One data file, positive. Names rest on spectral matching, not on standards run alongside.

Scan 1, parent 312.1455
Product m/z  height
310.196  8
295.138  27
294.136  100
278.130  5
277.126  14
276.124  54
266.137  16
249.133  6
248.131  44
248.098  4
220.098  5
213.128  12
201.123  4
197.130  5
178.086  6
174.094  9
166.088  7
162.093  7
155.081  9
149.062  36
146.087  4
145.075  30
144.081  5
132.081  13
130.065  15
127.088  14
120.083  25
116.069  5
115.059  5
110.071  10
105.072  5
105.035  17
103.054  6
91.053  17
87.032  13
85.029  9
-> Ion C15H22NO6+, likely [M+H]+ of C15H21NO6; structure open. tR 2.6 min.
Chance of each structure for C15H21NO6 [M+H]+: CC1OC(O)(CNC(Cc2ccccc2)C(=O)O)C(O)C1O (in silico) (13%); none of these (87%)
Annotated peaks: 294.136 = C15H20NO5+ loss of H2O; 276.124 = C15H18NO4+ loss of 2 H2O; 248.131 = C14H18NO3+ loss of CH2O2 + H2O; 220.098 = C12H14NO3+ loss of C3H8O3; 178.086 = C10H12NO2+ loss of C5H10O4; 166.088 = C9H12NO2+ loss of C6H10O4; 162.093 = C10H12NO+ loss of C5H10O5; 144.081 = C10H10N+ loss of C5H12O6; 132.081 = C9H10N+ loss of C6H12O6; 130.065 = C9H8N+ loss of C6H14O6; 120.083 = C8H10N+ loss of C7H12O6; 105.035 = C7H5O+; 103.054 = C8H7+; 85.029 = C4H5O2+

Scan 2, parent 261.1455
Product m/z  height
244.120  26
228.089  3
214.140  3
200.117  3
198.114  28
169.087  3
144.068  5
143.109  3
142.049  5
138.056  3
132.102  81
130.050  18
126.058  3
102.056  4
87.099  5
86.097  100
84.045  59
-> [M+H]+ of gamma-Glutamylleucine (C11H20N2O5); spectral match. CC(C)CC(NC(=O)CCC(N)C(=O)O)C(=O)O Isomers are not excluded. Compound class: Organic acids and derivatives / Carboxylic acids and derivatives. tR 2.6 min.
Annotated peaks: 244.120 = C11H18NO5+ loss of NH3; 198.114 = C10H16NO3+ loss of CH5NO2; 169.087 = C9H13O3+ loss of C2H8N2O2; 132.102 = C6H14NO2+ loss of C5H7NO3; 130.050 = C5H8NO3+ loss of C6H13NO2; 102.056 = C4H8NO2+ loss of C7H13NO3; 86.097 = C5H12N+ loss of C6H9NO5; 84.045 = C4H6NO+ loss of C7H15NO4

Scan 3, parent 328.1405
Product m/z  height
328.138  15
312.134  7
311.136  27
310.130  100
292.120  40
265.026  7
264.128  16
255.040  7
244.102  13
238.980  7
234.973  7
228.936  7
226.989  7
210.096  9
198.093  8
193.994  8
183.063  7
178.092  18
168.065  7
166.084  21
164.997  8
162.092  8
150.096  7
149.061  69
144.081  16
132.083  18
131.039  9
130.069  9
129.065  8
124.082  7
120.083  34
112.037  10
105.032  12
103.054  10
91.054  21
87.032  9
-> Ion C15H22NO7+, likely [M+H]+ of C15H21NO7; structure open. tR 1.9 min.
Chance of each structure for C15H21NO7 [M+H]+: O=CC(NC(Cc1ccccc1)C(=O)O)C(O)C(O)C(O)CO (16%); none of these (84%)
Annotated peaks: 328.138 = precursor; 311.136 = C15H21NO6+•; 310.130 = C15H20NO6+ loss of H2O; 292.120 = C15H18NO5+ loss of 2 H2O; 198.093 = C13H12NO+ loss of C2H10O6; 162.092 = C10H12NO+ loss of C5H10O6; 149.061 = C9H9O2+ loss of C6H13NO5; 144.081 = C10H10N+ loss of C5H12O7; 103.054 = C8H7+; 91.054 = C7H7+

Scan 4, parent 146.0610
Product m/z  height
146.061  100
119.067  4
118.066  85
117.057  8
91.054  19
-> Ion formula C9H8NO+; adduct and structure open. tR 2.5 min.
Annotated peaks: 146.061 = precursor; 118.066 = C8H8N+ loss of CO; 91.054 = C7H7+ loss of C2HNO

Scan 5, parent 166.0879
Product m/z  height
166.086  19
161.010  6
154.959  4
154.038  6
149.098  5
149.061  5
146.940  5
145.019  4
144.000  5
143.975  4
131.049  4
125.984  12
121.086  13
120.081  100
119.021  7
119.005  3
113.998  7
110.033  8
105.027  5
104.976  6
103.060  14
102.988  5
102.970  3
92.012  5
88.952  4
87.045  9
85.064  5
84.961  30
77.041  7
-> Ion C9H12NO2+, likely [M+H]+ of C9H11NO2; structure open. tR 1.5 min.
Chance of each structure: Cinnamic acid, O=C(O)C=Cc1ccccc1 as [M+NH4]+ (7%); Phenylalanine, NC(Cc1ccccc1)C(=O)O as [M+H]+ (6%); none of these (87%)
Annotated peaks: 166.086 = precursor; 149.061 = C9H9O2+ loss of NH3; 131.049 = C9H7O+ loss of H2O + NH3; 120.081 = C8H10N+ loss of CH2O2; 87.045 = C4H7O2+ loss of C5H5N

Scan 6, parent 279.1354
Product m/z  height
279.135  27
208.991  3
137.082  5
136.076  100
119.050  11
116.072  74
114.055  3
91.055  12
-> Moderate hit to tyrosyl-proline, NC(Cc1ccc(O)cc1)C(=O)N1CCCC1C(=O)O; C14H18N2O4 as [M+H]+. The formula is firmer than the structure. Belongs to Organic acids and derivatives / Carboxylic acids and derivatives. tR 2.6 min.
Annotated peaks: 136.076 = C8H10NO+ loss of C6H9NO3; 119.050 = C8H7O+ loss of C6H12N2O3; 116.072 = C5H10NO2+ loss of C9H9NO2; 114.055 = C5H8NO2+ loss of C9H11NO2; 91.055 = C7H7+ loss of C7H12N2O4

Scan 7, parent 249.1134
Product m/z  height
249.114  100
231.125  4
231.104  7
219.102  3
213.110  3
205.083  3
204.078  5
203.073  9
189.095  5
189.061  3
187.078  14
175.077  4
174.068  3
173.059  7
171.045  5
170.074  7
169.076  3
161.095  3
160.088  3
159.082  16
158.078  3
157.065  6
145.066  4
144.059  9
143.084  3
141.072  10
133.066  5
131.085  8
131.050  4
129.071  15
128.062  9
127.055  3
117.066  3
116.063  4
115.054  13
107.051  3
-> Ion formula C14H17O4+; adduct and structure open. tR 2.8 min.
Annotated peaks: 249.114 = precursor; 231.104 = C14H15O3+ loss of H2O; 219.102 = C13H15O3+ loss of CH2O; 204.078 = C12H12O3+•; 175.077 = C11H11O2+ loss of C3H6O2; 174.068 = C11H10O2+•; 173.059 = C11H9O2+ loss of C3H8O2; 171.045 = C11H7O2+ loss of C3H10O2; 170.074 = C12H10O+•; 159.082 = C11H11O+ loss of C3H6O3; 157.065 = C11H9O+ loss of C3H8O3; 145.066 = C10H9O+ loss of C4H8O3; 141.072 = C11H9+ loss of C3H8O4; 133.066 = C9H9O+ loss of C5H8O3; 131.050 = C9H7O+ loss of C5H10O3; 129.071 = C10H9+ loss of C4H8O4; 128.062 = C10H8+•; 127.055 = C10H7+ loss of C4H10O4; 116.063 = C9H8+•; 115.054 = C9H7+ loss of C5H10O4

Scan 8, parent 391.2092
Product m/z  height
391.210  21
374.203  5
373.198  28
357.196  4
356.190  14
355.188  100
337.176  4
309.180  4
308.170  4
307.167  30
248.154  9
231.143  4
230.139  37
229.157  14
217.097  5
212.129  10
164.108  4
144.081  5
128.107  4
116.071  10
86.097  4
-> Ion C17H31N2O8+, likely [M+H]+ of C17H30N2O8; structure open. Class: Carboxylic acids and derivatives. tR 2.7 min.
Chance of each structure for C17H30N2O8 [M+H]+: CC(C)CC(NCC(=O)C(O)C(O)C(O)CO)C(=O)N1CCCC1C(=O)O (in silico) (17%); CCC(C)C(NCC(=O)C(O)C(O)C(O)CO)C(=O)N1CCCC1C(=O)O (in silico) (3%); none of these (80%)
Annotated peaks: 391.210 = precursor; 373.198 = C17H29N2O7+ loss of H2O; 355.188 = C17H27N2O6+ loss of 2 H2O; 337.176 = C17H25N2O5+ loss of 3 H2O; 307.167 = C16H23N2O4+ loss of CH8O4; 230.139 = C11H20NO4+ loss of C6H11NO4; 229.157 = C11H21N2O3+ loss of C6H10O5; 212.129 = C11H18NO3+ loss of C6H13NO5; 164.108 = C10H14NO+; 144.081 = C10H10N+; 116.071 = C5H10NO2+; 86.097 = C5H12N+

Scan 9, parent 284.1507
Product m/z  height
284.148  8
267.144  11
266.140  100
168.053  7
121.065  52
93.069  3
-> Ion C14H22NO5+, likely [M+H]+ of C14H21NO5; structure open. tR 2.2 min.
Annotated peaks: 284.148 = precursor; 266.140 = C14H20NO4+ loss of H2O; 121.065 = C8H9O+ loss of C6H13NO4

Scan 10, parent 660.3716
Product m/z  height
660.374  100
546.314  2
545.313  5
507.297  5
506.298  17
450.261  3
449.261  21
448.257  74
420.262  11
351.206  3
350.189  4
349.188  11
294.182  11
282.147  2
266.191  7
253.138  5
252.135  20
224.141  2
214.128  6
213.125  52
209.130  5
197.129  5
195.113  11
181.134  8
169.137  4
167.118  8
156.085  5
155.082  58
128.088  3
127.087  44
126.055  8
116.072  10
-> Ion C32H50N7O8+, likely [M+H]+ of C32H49N7O8; structure open. Class: Polypeptides. tR 2.7 min.
Chance of each structure for C32H49N7O8 [M+H]+: CC(C)C(NC(=O)C1CCCN1C(=O)C1CCCN1C(=O)C1CCCN1C(=O)CN)C(=O)N1CCCC1C(=O)N1CCCC1C(=O)O (in silico) (15%); none of these (85%)
Annotated peaks: 660.374 = precursor; 448.257 = C22H34N5O5+; 351.206 = C17H27N4O4+; 294.182 = C15H24N3O3+; 266.191 = C19H24N+; 252.135 = C12H18N3O3+; 213.125 = C10H17N2O3+; 209.130 = C11H17N2O2+; 197.129 = C10H17N2O2+; 195.113 = C10H15N2O2+; 181.134 = C10H17N2O+; 167.118 = C7H13N5+•; 155.082 = C7H11N2O2+; 127.087 = C6H11N2O+; 126.055 = C6H8NO2+; 116.072 = C5H10NO2+

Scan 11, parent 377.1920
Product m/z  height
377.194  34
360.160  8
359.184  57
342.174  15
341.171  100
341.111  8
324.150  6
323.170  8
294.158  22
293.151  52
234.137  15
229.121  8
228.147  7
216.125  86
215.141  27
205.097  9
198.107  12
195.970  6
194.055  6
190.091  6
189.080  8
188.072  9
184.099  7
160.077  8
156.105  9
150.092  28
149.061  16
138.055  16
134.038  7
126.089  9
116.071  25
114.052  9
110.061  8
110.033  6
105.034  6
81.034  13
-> Ion C16H29N2O8+, likely [M+H]+ of C16H28N2O8; structure open. Class: Carboxylic acids and derivatives. tR 2.5 min.
Chance of each structure for C16H28N2O8 [M+H]+: CC(C)C(NCC(=O)C(O)C(O)C(O)CO)C(=O)N1CCCC1C(=O)O (in silico) (11%); none of these (89%)
Annotated peaks: 377.194 = precursor; 359.184 = C16H27N2O7+ loss of H2O; 341.171 = C16H25N2O6+ loss of 2 H2O; 323.170 = C14H27O8+ loss of C2H2N2; 293.151 = C15H21N2O4+ loss of CH8O4; 234.137 = C13H18N2O2+•; 229.121 = C10H17N2O4+ loss of C6H12O4; 216.125 = C10H18NO4+ loss of C6H11NO4; 215.141 = C10H19N2O3+ loss of C6H10O5; 205.097 = C11H13N2O2+ loss of C5H16O6; 188.072 = C11H10NO2+ loss of C5H19NO6; 184.099 = C9H14NO3+ loss of C7H15NO5; 160.077 = C10H10NO+; 150.092 = C9H12NO+; 149.061 = C9H9O2+; 138.055 = C7H8NO2+; 116.071 = C5H10NO2+; 110.061 = C6H8NO+; 105.034 = C7H5O+; 81.034 = C5H5O+

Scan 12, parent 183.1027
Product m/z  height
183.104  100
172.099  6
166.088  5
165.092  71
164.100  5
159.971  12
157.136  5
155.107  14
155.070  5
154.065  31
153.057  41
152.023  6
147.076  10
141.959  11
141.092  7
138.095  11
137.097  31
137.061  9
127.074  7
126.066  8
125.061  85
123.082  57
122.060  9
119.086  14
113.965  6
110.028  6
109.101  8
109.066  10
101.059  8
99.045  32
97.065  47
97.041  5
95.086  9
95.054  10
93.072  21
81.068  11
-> Ion C10H15O3+, likely [M+H]+ of C10H14O3; structure open. tR 2.7 min.
Annotated peaks: 183.104 = precursor; 165.092 = C10H13O2+ loss of H2O; 155.107 = C9H15O2+ loss of CO; 141.092 = C8H13O2+ loss of C2H2O; 137.097 = C9H13O+ loss of CH2O2; 137.061 = C8H9O2+ loss of C2H6O; 125.061 = C7H9O2+ loss of C3H6O; 123.082 = C8H11O+ loss of C2H4O2; 119.086 = C9H11+ loss of CH2O2 + H2O; 109.101 = C8H13+ loss of C2H2O3; 109.066 = C7H9O+ loss of C3H6O2; 99.045 = C5H7O2+ loss of C5H8O; 97.065 = C6H9O+ loss of C4H6O2; 95.086 = C7H11+ loss of C3H4O3

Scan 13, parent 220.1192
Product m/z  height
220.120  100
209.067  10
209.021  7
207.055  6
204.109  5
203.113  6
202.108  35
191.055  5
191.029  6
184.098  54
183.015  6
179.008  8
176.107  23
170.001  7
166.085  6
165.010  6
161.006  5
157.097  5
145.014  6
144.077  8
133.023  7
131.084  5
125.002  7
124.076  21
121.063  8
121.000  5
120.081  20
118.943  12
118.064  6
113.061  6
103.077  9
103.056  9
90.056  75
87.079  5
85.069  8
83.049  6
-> Ion formula C9H18NO5+; adduct and structure open. tR 2.5 min.
Chance of each structure for C9H17NO5 [M+H]+: pantothenic acid, CC(C)(CO)C(O)C(=O)NCCC(=O)O (35%); 3-[(2,4-dihydroxy-4-methylpentanoyl)amino]propanoic acid, CC(C)(O)CC(O)C(=O)NCCC(=O)O (5%); none of these (60%)
Annotated peaks: 220.120 = precursor; 202.108 = C9H16NO4+ loss of H2O; 184.098 = C9H14NO3+ loss of 2 H2O; 124.076 = C7H10NO+ loss of C2H8O4; 120.081 = C8H10N+ loss of CH8O5; 113.061 = C6H9O2+ loss of C3H9NO3; 103.077 = C5H11O2+ loss of C4H7NO3; 90.056 = C3H8NO2+ loss of C6H10O3; 83.049 = C5H7O+ loss of C4H11NO4

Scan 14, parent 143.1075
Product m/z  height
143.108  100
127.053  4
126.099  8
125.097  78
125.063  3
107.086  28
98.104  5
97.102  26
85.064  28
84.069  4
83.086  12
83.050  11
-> Ion C8H15O2+, likely [M+H]+ of C8H14O2; structure open. tR 2.6 min.
Annotated peaks: 143.108 = precursor; 125.097 = C8H13O+ loss of H2O; 107.086 = C8H11+ loss of 2 H2O; 97.102 = C7H13+ loss of CH2O2; 85.064 = C5H9O+ loss of C3H6O; 83.086 = C6H11+ loss of C2H4O2; 83.050 = C5H7O+ loss of C3H8O

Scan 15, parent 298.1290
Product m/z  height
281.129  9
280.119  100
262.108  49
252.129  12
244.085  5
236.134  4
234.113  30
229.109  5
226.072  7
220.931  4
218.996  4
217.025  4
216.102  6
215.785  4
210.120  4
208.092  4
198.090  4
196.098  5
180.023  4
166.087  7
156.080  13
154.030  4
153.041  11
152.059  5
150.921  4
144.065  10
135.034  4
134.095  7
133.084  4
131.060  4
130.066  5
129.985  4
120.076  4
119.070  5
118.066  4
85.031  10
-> Ion C14H20NO6+, likely [M+H]+ of C14H19NO6; structure open. tR 1.5 min.
Annotated peaks: 280.119 = C14H18NO5+ loss of H2O; 262.108 = C14H16NO4+ loss of 2 H2O; 234.113 = C13H16NO3+ loss of CH2O2 + H2O; 229.109 = C11H17O5+ loss of C3H3NO; 226.072 = C10H12NO5+ loss of C4H8O; 196.098 = C10H14NO3+ loss of C4H6O3; 166.087 = C9H12NO2+ loss of C5H8O4; 153.041 = C4H9O6+ loss of C10H11N; 130.066 = C9H8N+ loss of C5H12O6; 118.066 = C8H8N+ loss of C6H12O6

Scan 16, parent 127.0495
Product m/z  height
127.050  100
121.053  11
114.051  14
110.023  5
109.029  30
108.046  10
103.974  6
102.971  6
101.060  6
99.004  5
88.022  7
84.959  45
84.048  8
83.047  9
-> Unassigned. tR 1.9 min.

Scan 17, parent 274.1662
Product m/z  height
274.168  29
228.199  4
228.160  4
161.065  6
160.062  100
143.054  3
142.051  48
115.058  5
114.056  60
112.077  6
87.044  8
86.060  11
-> Ion C13H24NO5+, likely [M+H]+ of C13H23NO5; structure open. Class: Carboxylic acids and derivatives. tR 2.8 min.
Chance of each structure for C13H23NO5 [M+H]+: CCCCCC(=O)CC(NCCCC(=O)O)C(=O)O (in silico) (21%); none of these (79%)
Annotated peaks: 274.168 = precursor; 228.160 = C12H22NO3+ loss of CH2O2; 160.062 = C6H10NO4+ loss of C7H14O; 142.051 = C6H8NO3+ loss of C7H16O2; 114.056 = C5H8NO2+ loss of C8H16O3; 112.077 = C6H10NO+ loss of C7H14O4; 87.044 = C4H7O2+ loss of C9H17NO3; 86.060 = C4H8NO+ loss of C9H16O4

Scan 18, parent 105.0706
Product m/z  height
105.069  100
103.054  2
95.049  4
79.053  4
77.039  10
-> Ion formula C8H9+; adduct and structure open. tR 1.5 min.
Annotated peaks: 105.069 = precursor; 77.039 = C6H5+ loss of C2H4

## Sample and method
Species: Homo sapiens
MS platform: maXis
Material: stool
Clinical group: rotavirus vaccine non-responder
Recent antibiotic use: <1 month
Extract: ethanol extraction
Title: CMI - UVA Fecal Metabolomics 10.11.2018
Keywords: CMI, GNPS, Fecal, Metabolomics
